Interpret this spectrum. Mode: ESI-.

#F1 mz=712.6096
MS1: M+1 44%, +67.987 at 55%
666.6047 100 C41H80NO5- (CH2O2 lost)
74.0692 5
219.1168 4
369.3353 3
453.2127 2
203.7683 1
106.9767 1
67.0273 1
Ion formula C42H82NO7-; adduct and structure open. Likely class: Sphingolipids. Elutes at 20.8 min. Collision energy 21.5.

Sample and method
Organism: Solanum lycopersicum
Instrument: Thermo Q Exactive Plus Orbitrap
Material: roots
Strain: Moneymaker
Treatment: hypoxia (48 h waterlogging)
Method: C30 reversed phase, negative mode
Extract: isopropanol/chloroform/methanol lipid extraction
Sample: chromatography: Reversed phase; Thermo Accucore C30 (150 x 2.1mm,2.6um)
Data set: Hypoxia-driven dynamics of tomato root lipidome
